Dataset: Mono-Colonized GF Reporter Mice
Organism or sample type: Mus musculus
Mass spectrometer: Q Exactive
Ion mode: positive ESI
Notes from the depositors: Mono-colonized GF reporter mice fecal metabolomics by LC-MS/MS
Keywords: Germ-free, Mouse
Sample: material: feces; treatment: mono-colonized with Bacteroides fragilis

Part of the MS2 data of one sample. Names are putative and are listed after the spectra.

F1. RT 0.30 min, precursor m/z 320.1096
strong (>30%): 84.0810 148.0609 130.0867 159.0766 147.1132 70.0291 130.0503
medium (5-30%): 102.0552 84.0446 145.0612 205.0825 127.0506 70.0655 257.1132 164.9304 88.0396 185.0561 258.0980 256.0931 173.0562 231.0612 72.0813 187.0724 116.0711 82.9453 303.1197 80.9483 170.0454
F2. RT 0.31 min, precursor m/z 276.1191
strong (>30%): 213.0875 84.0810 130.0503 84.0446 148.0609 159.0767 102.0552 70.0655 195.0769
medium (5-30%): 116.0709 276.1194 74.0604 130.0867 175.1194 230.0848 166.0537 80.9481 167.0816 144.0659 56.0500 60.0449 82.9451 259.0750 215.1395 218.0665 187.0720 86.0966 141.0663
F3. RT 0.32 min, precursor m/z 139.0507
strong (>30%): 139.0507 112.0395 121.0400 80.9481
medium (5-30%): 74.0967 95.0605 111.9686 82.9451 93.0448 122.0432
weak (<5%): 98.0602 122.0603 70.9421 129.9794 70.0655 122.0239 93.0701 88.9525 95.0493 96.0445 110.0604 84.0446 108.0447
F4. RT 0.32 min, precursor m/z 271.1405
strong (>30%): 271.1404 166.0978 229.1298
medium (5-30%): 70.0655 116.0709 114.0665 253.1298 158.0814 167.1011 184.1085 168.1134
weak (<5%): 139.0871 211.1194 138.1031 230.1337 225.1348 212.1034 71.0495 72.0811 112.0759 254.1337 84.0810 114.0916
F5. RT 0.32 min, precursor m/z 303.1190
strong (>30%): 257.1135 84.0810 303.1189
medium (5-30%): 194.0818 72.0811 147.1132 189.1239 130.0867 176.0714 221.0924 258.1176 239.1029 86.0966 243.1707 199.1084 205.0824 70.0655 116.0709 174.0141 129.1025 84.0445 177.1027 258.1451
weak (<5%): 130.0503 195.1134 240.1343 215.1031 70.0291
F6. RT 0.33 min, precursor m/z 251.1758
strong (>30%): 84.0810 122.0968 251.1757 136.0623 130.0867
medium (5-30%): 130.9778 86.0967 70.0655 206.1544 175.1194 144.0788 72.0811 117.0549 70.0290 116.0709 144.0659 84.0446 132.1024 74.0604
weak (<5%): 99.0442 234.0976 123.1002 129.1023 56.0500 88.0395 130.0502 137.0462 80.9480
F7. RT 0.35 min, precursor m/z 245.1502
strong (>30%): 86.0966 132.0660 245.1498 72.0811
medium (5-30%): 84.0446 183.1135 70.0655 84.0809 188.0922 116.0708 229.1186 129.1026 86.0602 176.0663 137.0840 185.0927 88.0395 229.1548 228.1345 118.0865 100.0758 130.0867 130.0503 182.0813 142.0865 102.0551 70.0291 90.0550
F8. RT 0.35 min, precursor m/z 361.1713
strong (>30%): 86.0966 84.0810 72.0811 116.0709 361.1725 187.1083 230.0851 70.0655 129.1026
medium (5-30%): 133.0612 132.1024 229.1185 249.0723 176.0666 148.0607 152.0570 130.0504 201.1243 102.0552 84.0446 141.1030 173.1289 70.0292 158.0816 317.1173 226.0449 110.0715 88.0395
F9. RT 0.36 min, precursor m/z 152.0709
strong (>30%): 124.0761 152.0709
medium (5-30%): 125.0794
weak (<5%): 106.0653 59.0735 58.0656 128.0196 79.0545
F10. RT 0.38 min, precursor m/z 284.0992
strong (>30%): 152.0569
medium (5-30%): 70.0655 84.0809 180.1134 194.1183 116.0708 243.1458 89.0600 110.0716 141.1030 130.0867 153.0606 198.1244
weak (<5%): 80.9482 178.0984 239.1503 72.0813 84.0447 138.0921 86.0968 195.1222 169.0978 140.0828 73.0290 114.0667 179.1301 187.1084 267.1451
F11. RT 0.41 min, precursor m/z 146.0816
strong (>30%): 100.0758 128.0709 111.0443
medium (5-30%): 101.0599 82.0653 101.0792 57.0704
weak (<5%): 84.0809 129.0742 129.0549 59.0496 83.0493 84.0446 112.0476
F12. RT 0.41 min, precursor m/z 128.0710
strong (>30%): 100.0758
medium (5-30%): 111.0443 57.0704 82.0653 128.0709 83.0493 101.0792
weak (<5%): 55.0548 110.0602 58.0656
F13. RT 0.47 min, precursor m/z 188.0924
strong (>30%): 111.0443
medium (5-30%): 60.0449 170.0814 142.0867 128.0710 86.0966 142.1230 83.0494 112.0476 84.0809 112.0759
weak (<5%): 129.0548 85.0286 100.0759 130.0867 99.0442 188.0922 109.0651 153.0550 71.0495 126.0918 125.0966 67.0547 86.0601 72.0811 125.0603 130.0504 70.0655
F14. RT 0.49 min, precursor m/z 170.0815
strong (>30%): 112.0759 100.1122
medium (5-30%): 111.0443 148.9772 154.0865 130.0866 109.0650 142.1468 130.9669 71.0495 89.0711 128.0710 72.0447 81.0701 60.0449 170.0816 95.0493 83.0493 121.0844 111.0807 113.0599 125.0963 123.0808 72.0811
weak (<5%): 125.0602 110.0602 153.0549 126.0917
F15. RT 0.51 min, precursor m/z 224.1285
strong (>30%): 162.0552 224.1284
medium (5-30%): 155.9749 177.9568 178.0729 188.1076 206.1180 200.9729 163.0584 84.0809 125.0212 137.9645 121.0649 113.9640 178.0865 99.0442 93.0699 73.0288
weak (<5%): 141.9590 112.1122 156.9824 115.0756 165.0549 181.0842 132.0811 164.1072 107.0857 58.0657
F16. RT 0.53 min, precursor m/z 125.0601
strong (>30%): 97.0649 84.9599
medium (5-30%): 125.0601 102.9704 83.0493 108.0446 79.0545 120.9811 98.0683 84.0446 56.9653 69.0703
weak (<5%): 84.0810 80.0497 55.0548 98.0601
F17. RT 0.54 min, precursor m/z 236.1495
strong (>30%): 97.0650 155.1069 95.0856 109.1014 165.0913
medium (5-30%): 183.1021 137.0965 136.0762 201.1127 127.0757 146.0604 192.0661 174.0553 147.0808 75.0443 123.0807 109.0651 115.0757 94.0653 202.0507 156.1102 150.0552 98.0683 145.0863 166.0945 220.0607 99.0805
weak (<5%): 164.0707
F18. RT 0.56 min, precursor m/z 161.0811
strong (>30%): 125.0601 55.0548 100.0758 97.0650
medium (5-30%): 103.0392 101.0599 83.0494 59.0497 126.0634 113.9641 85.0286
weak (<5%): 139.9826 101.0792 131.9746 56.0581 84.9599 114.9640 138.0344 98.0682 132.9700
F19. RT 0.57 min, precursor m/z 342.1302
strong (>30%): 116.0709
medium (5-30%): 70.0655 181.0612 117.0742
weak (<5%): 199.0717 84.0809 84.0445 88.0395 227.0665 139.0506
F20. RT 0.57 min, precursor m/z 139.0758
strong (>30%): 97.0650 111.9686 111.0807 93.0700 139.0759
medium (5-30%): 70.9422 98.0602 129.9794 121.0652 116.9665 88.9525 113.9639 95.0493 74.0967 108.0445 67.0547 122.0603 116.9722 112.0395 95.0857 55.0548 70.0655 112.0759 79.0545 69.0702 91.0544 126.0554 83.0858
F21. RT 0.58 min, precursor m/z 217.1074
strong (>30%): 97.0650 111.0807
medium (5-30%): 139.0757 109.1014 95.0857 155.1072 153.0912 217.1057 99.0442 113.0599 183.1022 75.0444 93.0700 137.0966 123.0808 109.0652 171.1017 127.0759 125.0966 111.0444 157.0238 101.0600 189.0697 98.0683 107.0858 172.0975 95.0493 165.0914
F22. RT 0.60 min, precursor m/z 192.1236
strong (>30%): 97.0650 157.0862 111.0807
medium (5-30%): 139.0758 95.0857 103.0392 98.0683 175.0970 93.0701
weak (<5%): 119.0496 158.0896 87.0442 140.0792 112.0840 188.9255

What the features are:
F1 (320.1096): Ion C11H18N3O8+, likely [M+H]+ of C11H17N3O8; structure open.
Peak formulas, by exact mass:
- 256.0931 C10H14N3O5+
- 231.0612 C8H11N2O6+
- 205.0825 C7H13N2O5+
- 187.0724 C7H11N2O4+
- 185.0561 C7H9N2O4+
- 173.0562 C6H9N2O4+
- 170.0454 C7H8NO4+
- 159.0766 C6H11N2O3+
- 148.0609 C5H10NO4+
- 147.1132 C6H15N2O2+
- 145.0612 C5H9N2O3+
- 130.0867 C6H12NO2+
- 130.0503 C5H8NO3+
- 127.0506 C5H7N2O2+
- 116.0711 C5H10NO2+
- 102.0552 C4H8NO2+
- 88.0396 C3H6NO2+
- 84.0810 C5H10N+
- 84.0446 C4H6NO+
- 72.0813 C4H10N+
- 70.0655 C4H8N+
- 70.0291 C3H4NO+
Possible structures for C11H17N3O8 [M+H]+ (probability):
- Asp-Gly-Glu, NC(CC(=O)O)C(=O)NCC(=O)NC(CCC(=O)O)C(=O)O, p=0.26
- not listed, p=0.74
F2 (276.1191): Composition C10H18N3O6+; not identified further.
Peak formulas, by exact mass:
- 276.1194 precursor
- 218.0665 C8H12NO6+
- 213.0875 C9H13N2O4+
- 195.0769 C9H11N2O3+
- 187.0720 C7H11N2O4+
- 167.0816 C8H11N2O2+
- 159.0767 C6H11N2O3+
- 148.0609 C5H10NO4+
- 144.0659 C6H10NO3+
- 141.0663 C6H9N2O2+
- 130.0867 C6H12NO2+
- 130.0503 C5H8NO3+
- 116.0709 C5H10NO2+
- 102.0552 C4H8NO2+
- 86.0966 C5H12N+
- 84.0810 C5H10N+
- 84.0446 C4H6NO+
- 74.0604 C3H8NO+
- 70.0655 C4H8N+
- 60.0449 C2H6NO+
- 56.0500 C3H6N+
F3 (139.0507): Ion C6H7N2O2+, likely [M+H]+ of C6H6N2O2; structure open.
Peak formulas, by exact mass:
- 139.0507 precursor
- 121.0400 C6H5N2O+
- 112.0395 C5H6NO2+
- 95.0605 C5H7N2+
- 93.0448 C5H5N2+
Possible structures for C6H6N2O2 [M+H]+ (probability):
- 2-aminonicotinic acid, Nc1ncccc1C(=O)O, p=0.09
- Urocanic acid, O=C(O)C=Cc1cnc[nH]1, p=0.08
- not listed, p=0.83
F4 (271.1405): Ion C11H19N4O4+, likely [M+H]+ of C11H18N4O4; structure open. (p = 0.98).
Peak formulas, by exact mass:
- 271.1404 precursor
- 253.1298 C11H17N4O3+
- 229.1298 C9H17N4O3+
- 225.1348 C10H17N4O2+
- 211.1194 C9H15N4O2+
- 184.1085 C8H14N3O2+
- 168.1134 C8H14N3O+
- 166.0978 C8H12N3O+
- 158.0814 C7H12NO3+
- 139.0871 C7H11N2O+
- 138.1031 C7H12N3+
- 116.0709 C5H10NO2+
- 114.0665 C4H8N3O+
- 70.0655 C4H8N+
Possible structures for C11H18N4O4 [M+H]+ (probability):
- CC(=O)NC(CCCN=C1NC(=O)C(C)N1)C(=O)O (in silico), p=0.20
- not listed, p=0.80
F5 (303.1190): Ion C12H19N2O7+, likely [M+H]+ of C12H18N2O7; structure open.
Peak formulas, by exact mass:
- 303.1189 precursor
- 257.1135 C11H17N2O5+
- 239.1029 C11H15N2O4+
- 221.0924 C11H13N2O3+
- 215.1031 C9H15N2O4+
- 205.0824 C7H13N2O5+
- 199.1084 C9H15N2O3+
- 195.1134 C10H15N2O2+
- 194.0818 C10H12NO3+
- 189.1239 C8H17N2O3+
- 177.1027 C10H13N2O+
- 176.0714 C10H10NO2+
- 147.1132 C6H15N2O2+
- 130.0867 C6H12NO2+
- 130.0503 C5H8NO3+
- 129.1025 C6H13N2O+
- 116.0709 C5H10NO2+
- 86.0966 C5H12N+
- 84.0810 C5H10N+
- 84.0445 C4H6NO+
- 72.0811 C4H10N+
- 70.0655 C4H8N+
- 70.0291 C3H4NO+
F6 (251.1758): Composition C14H23N2O2+; not identified further.
Peak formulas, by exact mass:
- 251.1757 precursor
- 206.1544 C13H20NO+
- 132.1024 C6H14NO2+
- 130.0867 C6H12NO2+
- 129.1023 C6H13N2O+
- 122.0968 C8H12N+
- 116.0709 C5H10NO2+
- 99.0442 C5H7O2+
- 88.0395 C3H6NO2+
- 86.0967 C5H12N+
- 84.0810 C5H10N+
- 84.0446 C4H6NO+
- 74.0604 C3H8NO+
- 72.0811 C4H10N+
- 70.0655 C4H8N+
- 70.0290 C3H4NO+
- 56.0500 C3H6N+
Possible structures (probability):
- 2-amino-6-(5-ethyl-2-methylpyridin-1-ium-1-yl)hexanoic acid, CCc1ccc(C)[n+](CCCCC(N)C(=O)O)c1 as [M]+, p=0.34
- 6-amino-2-(2-phenylethylamino)hexanoic acid, NCCCCC(NCCc1ccccc1)C(=O)O as [M+H]+, p=0.04
- not listed, p=0.62
F7 (245.1502): Ion C11H21N2O4+, likely [M+H]+ of C11H20N2O4; structure open.
Peak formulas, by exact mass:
- 245.1498 precursor
- 229.1186 C10H17N2O4+
- 188.0922 C8H14NO4+
- 185.0927 C8H13N2O3+
- 183.1135 C9H15N2O2+
- 182.0813 C9H12NO3+
- 142.0865 C7H12NO2+
- 137.0840 C8H11NO+•
- 132.0660 C5H10NO3+
- 130.0867 C6H12NO2+
- 130.0503 C5H8NO3+
- 129.1026 C6H13N2O+
- 118.0865 C5H12NO2+
- 116.0708 C5H10NO2+
- 102.0551 C4H8NO2+
- 100.0758 C5H10NO+
- 90.0550 C3H8NO2+
- 88.0395 C3H6NO2+
- 86.0966 C5H12N+
- 86.0602 C4H8NO+
- 84.0809 C5H10N+
- 84.0446 C4H6NO+
- 72.0811 C4H10N+
- 70.0655 C4H8N+
- 70.0291 C3H4NO+
Possible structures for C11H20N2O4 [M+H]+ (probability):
- CC(C)CC(N)C(=O)N1CC(O)CC1C(=O)O, p=0.06
- isoleucyl-hydroxyproline, CCC(C)C(N)C(=O)N1CC(O)CC1C(=O)O, p=0.04
- not listed, p=0.90
F8 (361.1713): Ion C14H25N4O7+, likely [M+H]+ of C14H24N4O7; structure open.
Peak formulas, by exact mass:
- 361.1725 precursor
- 249.0723 C8H13N2O7+
- 229.1185 C10H17N2O4+
- 201.1243 C9H17N2O3+
- 187.1083 C8H15N2O3+
- 176.0666 C5H10N3O4+
- 173.1289 C8H17N2O2+
- 158.0816 C7H12NO3+
- 148.0607 C5H10NO4+
- 141.1030 C7H13N2O+
- 133.0612 C4H9N2O3+
- 132.1024 C6H14NO2+
- 130.0504 C5H8NO3+
- 129.1026 C6H13N2O+
- 116.0709 C5H10NO2+
- 110.0715 C5H8N3+
- 102.0552 C4H8NO2+
- 88.0395 C3H6NO2+
- 86.0966 C5H12N+
- 84.0810 C5H10N+
- 84.0446 C4H6NO+
- 72.0811 C4H10N+
- 70.0655 C4H8N+
- 70.0292 C3H4NO+
F9 (152.0709): Ion C8H10NO2+, likely [M+H]+ of C8H9NO2; structure open.
Peak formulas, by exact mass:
- 152.0709 precursor
- 124.0761 C7H10NO+
- 106.0653 C7H8N+
F10 (284.0992): Ion C10H14N5O5+, likely [M+H]+ of C10H13N5O5; structure open.
Peak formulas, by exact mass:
- 180.1134 C9H14N3O+
- 178.0984 C9H12N3O+
- 152.0569 C5H6N5O+
- 141.1030 C7H13N2O+
- 130.0867 C6H12NO2+
- 116.0708 C5H10NO2+
- 110.0716 C5H8N3+
- 89.0600 C4H9O2+
- 84.0809 C5H10N+
- 70.0655 C4H8N+
Possible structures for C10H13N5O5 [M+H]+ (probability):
- Guanosine, Nc1nc2c(ncn2C2OC(CO)C(O)C2O)c(=O)[nH]1, p=0.16
- Crotonoside, Nc1nc(O)nc2c1ncn2C1OC(CO)C(O)C1O, p=0.07
- 9-pentofuranosyl-9H-purin-6-amine 1-oxide, N=c1c2ncn(C3OC(CO)C(O)C3O)c2ncn1O, p=0.03
- not listed, p=0.74
F11 (146.0816): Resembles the [M+H]+ spectrum of adipic acid (O=C(O)CCCCC(=O)O, m/z 147.0652); the precursor differs by +HN -O. So [M+H]+ of C6H11NO3. Suggests O replaced by NH (such as acid to amide). Treat the relationship as a lead only.
Peak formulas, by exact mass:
- 129.0549 C6H9O3+
- 128.0709 C6H10NO2+
- 111.0443 C6H7O2+
- 101.0599 C5H9O2+
- 100.0758 C5H10NO+
- 84.0446 C4H6NO+
- 83.0493 C5H7O+
- 82.0653 C5H8N+
- 59.0496 C3H7O+
F12 (128.0710): Composition C6H10NO2+; not identified further.
Peak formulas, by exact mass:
- 128.0709 precursor
- 111.0443 C6H7O2+
- 100.0758 C5H10NO+
- 83.0493 C5H7O+
- 82.0653 C5H8N+
- 57.0704 C4H9+
- 55.0548 C4H7+
F13 (188.0924): Composition C8H14NO4+; not identified further. (p = 0.99).
Peak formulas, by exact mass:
- 188.0922 precursor
- 170.0814 C8H12NO3+
- 142.0867 C7H12NO2+
- 129.0548 C6H9O3+
- 128.0710 C6H10NO2+
- 112.0759 C6H10NO+
- 111.0443 C6H7O2+
- 100.0759 C5H10NO+
- 86.0966 C5H12N+
- 85.0286 C4H5O2+
- 84.0809 C5H10N+
- 83.0494 C5H7O+
- 60.0449 C2H6NO+
F14 (170.0815): Composition C8H12NO3+; not identified further.
Peak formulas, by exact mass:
- 170.0816 precursor
- 153.0549 C8H9O3+
- 128.0710 C6H10NO2+
- 125.0602 C7H9O2+
- 113.0599 C6H9O2+
- 112.0759 C6H10NO+
- 111.0807 C7H11O+
- 111.0443 C6H7O2+
- 110.0602 C6H8NO+
- 109.0650 C7H9O+
- 95.0493 C6H7O+
- 83.0493 C5H7O+
- 81.0701 C6H9+
- 72.0811 C4H10N+
- 72.0447 C3H6NO+
- 71.0495 C4H7O+
- 60.0449 C2H6NO+
F15 (224.1285): Composition C12H18NO3+; not identified further.
Peak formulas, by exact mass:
- 224.1284 precursor
- 206.1180 C12H16NO2+
- 188.1076 C12H14NO+
- 178.0865 C10H12NO2+
- 165.0549 C9H9O3+
- 162.0552 C9H8NO2+
- 132.0811 C9H10N+
- 121.0649 C8H9O+
- 115.0756 C6H11O2+
- 112.1122 C7H14N+
- 99.0442 C5H7O2+
- 93.0699 C7H9+
- 84.0809 C5H10N+
- 73.0288 C3H5O2+
F16 (125.0601): Composition C7H9O2+; not identified further.
Peak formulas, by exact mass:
- 125.0601 precursor
- 97.0649 C6H9O+
- 83.0493 C5H7O+
- 79.0545 C6H7+
- 69.0703 C5H9+
F17 (236.1495): Composition C10H22NO5+; not identified further. (p = 1.00).
Peak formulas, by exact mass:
- 201.1127 C10H17O4+
- 183.1021 C10H15O3+
- 165.0913 C10H13O2+
- 155.1069 C9H15O2+
- 147.0808 C10H11O+
- 145.0863 C7H13O3+
- 137.0965 C9H13O+
- 127.0757 C7H11O2+
- 115.0757 C6H11O2+
- 109.1014 C8H13+
- 109.0651 C7H9O+
- 99.0805 C6H11O+
- 97.0650 C6H9O+
- 95.0856 C7H11+
- 75.0443 C3H7O2+
F18 (161.0811): Ion C7H13O4+, likely [M+H]+ of C7H12O4; structure open. (p = 0.99).
Peak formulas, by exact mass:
- 125.0601 C7H9O2+
- 103.0392 C4H7O3+
- 101.0599 C5H9O2+
- 97.0650 C6H9O+
- 85.0286 C4H5O2+
- 83.0494 C5H7O+
- 59.0497 C3H7O+
- 55.0548 C4H7+
F19 (342.1302): Ion C14H20N3O7+, likely [M+H]+ of C14H19N3O7; structure open.
Peak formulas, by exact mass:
- 199.0717 C8H11N2O4+
- 181.0612 C8H9N2O3+
- 116.0709 C5H10NO2+
- 70.0655 C4H8N+
Possible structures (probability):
- O=C(O)CC(NC(=O)C1CCC(=O)N1)C(=O)N1CCCC1C(=O)O as [M+H]+ (in silico), p=0.21
- Glu-Asp-Pro, NC(CCC(=O)O)C(=O)NC(CC(=O)O)C(=O)N1CCCC1C(=O)O as [M+H-H2O]+, p=0.03
- not listed, p=0.76
F20 (139.0758): Composition C8H11O2+; not identified further. (p = 0.93).
Peak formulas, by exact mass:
- 139.0759 precursor
- 121.0652 C8H9O+
- 111.0807 C7H11O+
- 97.0650 C6H9O+
- 95.0857 C7H11+
- 95.0493 C6H7O+
- 93.0700 C7H9+
- 91.0544 C7H7+
- 83.0858 C6H11+
- 79.0545 C6H7+
- 69.0702 C5H9+
- 67.0547 C5H7+
- 55.0548 C4H7+
F21 (217.1074): Composition C10H17O5+; not identified further. (p = 1.00).
Peak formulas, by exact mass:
- 217.1057 precursor
- 171.1017 C9H15O3+
- 155.1072 C9H15O2+
- 153.0912 C9H13O2+
- 139.0757 C8H11O2+
- 137.0966 C9H13O+
- 127.0759 C7H11O2+
- 125.0966 C8H13O+
- 113.0599 C6H9O2+
- 111.0807 C7H11O+
- 111.0444 C6H7O2+
- 109.1014 C8H13+
- 109.0652 C7H9O+
- 107.0858 C8H11+
- 101.0600 C5H9O2+
- 99.0442 C5H7O2+
- 97.0650 C6H9O+
- 95.0857 C7H11+
- 95.0493 C6H7O+
- 93.0700 C7H9+
- 75.0444 C3H7O2+
F22 (192.1236): Ion C8H18NO4+, likely [M+NH4]+ of C8H14O4; structure open.
Peak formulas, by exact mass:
- 175.0970 C8H15O4+
- 157.0862 C8H13O3+
- 139.0758 C8H11O2+
- 111.0807 C7H11O+
- 103.0392 C4H7O3+
- 97.0650 C6H9O+
- 95.0857 C7H11+
- 93.0701 C7H9+
